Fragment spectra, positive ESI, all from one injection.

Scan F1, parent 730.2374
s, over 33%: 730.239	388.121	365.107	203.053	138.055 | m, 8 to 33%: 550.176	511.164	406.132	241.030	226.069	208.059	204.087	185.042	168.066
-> [M+Na]+ of C26H45NO21: Glycan LNT, CC(=O)NC1C(OC2C(O)C(CO)OC(OC3C(CO)OC(O)C(O)C3O)C2O)OC(CO)C(O)C1OC1OC(CO)C(O)C(O)C1O, or an isomer much like it. Class: Organooxygen compounds. RT = 17 s.
Peak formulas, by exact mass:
  138.055 C7H8NO2+
  168.066 C8H10NO3+
  185.042 C6H10NaO5+
  203.053 C6H12NaO6+
  204.087 C8H14NO5+
  208.059 C8H11NNaO4+
  226.069 C8H13NNaO5+
  388.121 C14H23NNaO10+
  406.132 C14H25NNaO11+
  550.176 C20H33NNaO15+
  730.239 C26H45NNaO21+ precursor
Ranked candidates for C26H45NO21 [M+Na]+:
  Glycan LNT, CC(=O)NC1C(OC2C(O)C(CO)OC(OC3C(CO)OC(O)C(O)C3O)C2O)OC(CO)C(O)C1OC1OC(CO)C(O)C(O)C1O, p=0.08
  beta-Gal-(1->3)-GlcNAc-(1->3)-Gal-(1->3)-Glc, CC(=O)NC1C(OC2C(O)C(CO)OC(OC3C(O)C(O)OC(CO)C3O)C2O)OC(CO)C(O)C1OC1OC(CO)C(O)C(O)C1O, p=0.08
  something else, p=0.84

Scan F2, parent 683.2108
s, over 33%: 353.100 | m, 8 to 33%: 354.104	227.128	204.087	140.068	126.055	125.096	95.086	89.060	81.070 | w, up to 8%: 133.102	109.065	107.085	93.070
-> The ion is C36H36NaO12+. RT = 204 s.
Peak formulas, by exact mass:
  81.070 C6H9+
  89.060 C4H9O2+
  93.070 C7H9+
  95.086 C7H11+
  107.085 C8H11+
  109.065 C7H9O+
  125.096 C8H13O+
  133.102 C10H13+
  227.128 C12H19O4+
  353.100 C18H18NaO6+

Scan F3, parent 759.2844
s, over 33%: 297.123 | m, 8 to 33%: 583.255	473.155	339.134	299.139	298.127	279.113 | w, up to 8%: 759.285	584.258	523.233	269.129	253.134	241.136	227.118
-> The ion is C39H43N4O12+. Class: Tetrapyrroles and derivatives. RT = 173 s.
Peak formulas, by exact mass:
  227.118 C14H15N2O+
  253.134 C16H17N2O+
  269.129 C16H17N2O2+
  279.113 C17H15N2O2+
  297.123 C17H17N2O3+
  299.139 C17H19N2O3+
  339.134 C19H19N2O4+
  473.155 C23H25N2O9+
  759.285 C39H43N4O12+ precursor

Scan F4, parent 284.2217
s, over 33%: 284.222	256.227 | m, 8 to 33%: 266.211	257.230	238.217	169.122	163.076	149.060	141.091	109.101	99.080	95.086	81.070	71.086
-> The ion is C16H30NO3+. RT = 218 s.
Peak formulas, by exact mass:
  71.086 C5H11+
  81.070 C6H9+
  95.086 C7H11+
  99.080 C6H11O+
  109.101 C8H13+
  141.091 C8H13O2+
  149.060 C9H9O2+
  169.122 C10H17O2+
  238.217 C15H28NO+ (loss of CH2O2)
  256.227 C15H30NO2+ (loss of CO)
  266.211 C16H28NO2+ (loss of H2O)
  284.222 C16H30NO3+ precursor

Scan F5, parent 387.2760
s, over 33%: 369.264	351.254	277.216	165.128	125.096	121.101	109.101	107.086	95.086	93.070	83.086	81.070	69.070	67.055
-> Likely formula C21H38O6 ([M+H]+, ion C21H39O6+). RT = 169 s.
Peak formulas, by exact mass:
  67.055 C5H7+
  69.070 C5H9+
  81.070 C6H9+
  83.086 C6H11+
  93.070 C7H9+
  95.086 C7H11+
  107.086 C8H11+
  109.101 C8H13+
  121.101 C9H13+
  125.096 C8H13O+
  165.128 C11H17O+
  277.216 C18H29O2+
  351.254 C21H35O4+ (loss of 2 H2O)
  369.264 C21H37O5+ (loss of H2O)

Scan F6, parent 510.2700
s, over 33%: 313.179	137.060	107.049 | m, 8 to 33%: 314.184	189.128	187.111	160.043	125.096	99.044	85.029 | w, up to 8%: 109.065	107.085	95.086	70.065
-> Likely formula C26H36O9 ([M+NH4]+, ion C26H40NO9+). RT = 161 s.
Peak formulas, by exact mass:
  85.029 C4H5O2+
  95.086 C7H11+
  99.044 C5H7O2+
  107.049 C7H7O+
  107.085 C8H11+
  109.065 C7H9O+
  125.096 C8H13O+
  137.060 C8H9O2+
  187.111 C13H15O+
  189.128 C13H17O+
  313.179 C20H25O3+

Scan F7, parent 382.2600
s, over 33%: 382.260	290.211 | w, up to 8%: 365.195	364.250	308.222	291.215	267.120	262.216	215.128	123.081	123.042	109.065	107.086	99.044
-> Ion formula probably C21H36NO5+. RT = 153 s.
Peak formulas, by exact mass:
  99.044 C5H7O2+
  107.086 C8H11+
  109.065 C7H9O+
  123.081 C8H11O+
  215.128 C11H19O4+
  262.216 C17H28NO+
  290.211 C18H28NO2+ (loss of C3H8O3)
  308.222 C18H30NO3+ (loss of C3H6O2)
  364.250 C21H34NO4+ (loss of H2O)
  382.260 C21H36NO5+ precursor

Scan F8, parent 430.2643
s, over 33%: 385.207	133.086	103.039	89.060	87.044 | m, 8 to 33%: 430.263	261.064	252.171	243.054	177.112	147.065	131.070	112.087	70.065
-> Likely formula C18H36O10 ([M+NH4]+, ion C18H40NO10+). RT = 110 s.
Peak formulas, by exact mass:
  87.044 C4H7O2+
  89.060 C4H9O2+
  103.039 C4H7O3+
  131.070 C6H11O3+
  133.086 C6H13O3+
  147.065 C6H11O4+
  177.112 C8H17O4+
  252.171 C15H24O3+•
  385.207 C16H33O10+ (loss of C2H7N)
  430.263 C18H40NO10+ precursor
Ranked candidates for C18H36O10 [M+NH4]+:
  CCOC(=O)COCCOCCOCCOCCOCCOCCOCCO, p=0.35
  COC(=O)CCOCCOCCOCCOCCOCCOCCOCCO, p=0.13
  something else, p=0.52

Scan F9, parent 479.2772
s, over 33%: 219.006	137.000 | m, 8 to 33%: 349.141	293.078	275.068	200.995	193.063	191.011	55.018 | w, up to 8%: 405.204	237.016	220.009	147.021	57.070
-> No annotation. RT = 280 s

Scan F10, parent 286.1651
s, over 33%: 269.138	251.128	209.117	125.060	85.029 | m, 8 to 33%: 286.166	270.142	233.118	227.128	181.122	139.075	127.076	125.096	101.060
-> acylcarnitine; CAR 7:2;O; C14H23NO5; [M+H]+. RT = 144 s.
Peak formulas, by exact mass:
  85.029 C4H5O2+
  101.060 C5H9O2+
  125.060 C7H9O2+
  125.096 C8H13O+
  127.076 C7H11O2+
  139.075 C8H11O2+
  181.122 C11H17O2+
  209.117 C12H17O3+ (loss of C2H7NO2)
  227.128 C12H19O4+ (loss of C2H5NO)
  233.118 C14H17O3+ (loss of 2 H2O + NH3)
  251.128 C14H19O4+ (loss of H2O + NH3)
  269.138 C14H21O5+ (loss of NH3)
  286.166 C14H24NO5+ precursor

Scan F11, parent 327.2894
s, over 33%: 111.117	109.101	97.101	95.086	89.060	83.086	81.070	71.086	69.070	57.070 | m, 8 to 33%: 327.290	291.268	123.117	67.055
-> Level 3: related to FA 18:1, with +C2H4O (+44.0262 Da). Likely C20H38O3, observed as [M+H]+. The scaffold is a hypothesis. RT = 298 s.
Peak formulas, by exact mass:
  57.070 C4H9+
  67.055 C5H7+
  69.070 C5H9+
  71.086 C5H11+
  81.070 C6H9+
  83.086 C6H11+
  95.086 C7H11+
  97.101 C7H13+
  109.101 C8H13+
  111.117 C8H15+
  123.117 C9H15+
  291.268 C20H35O+ (loss of 2 H2O)
  327.290 C20H39O3+ precursor

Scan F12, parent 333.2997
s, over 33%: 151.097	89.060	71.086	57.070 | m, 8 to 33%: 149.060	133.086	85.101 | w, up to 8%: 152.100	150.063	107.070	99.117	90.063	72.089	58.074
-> The ion is C19H41O4+. Class: Organooxygen compounds. RT = 289 s.
Peak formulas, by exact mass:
  57.070 C4H9+
  71.086 C5H11+
  85.101 C6H13+
  107.070 C4H11O3+
  151.097 C6H15O4+

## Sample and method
Source: Homo sapiens
Mass spectrometer: Q Exactive
Material: feces
Time: day 7
Extract: ethanol-water (9:1)
Method: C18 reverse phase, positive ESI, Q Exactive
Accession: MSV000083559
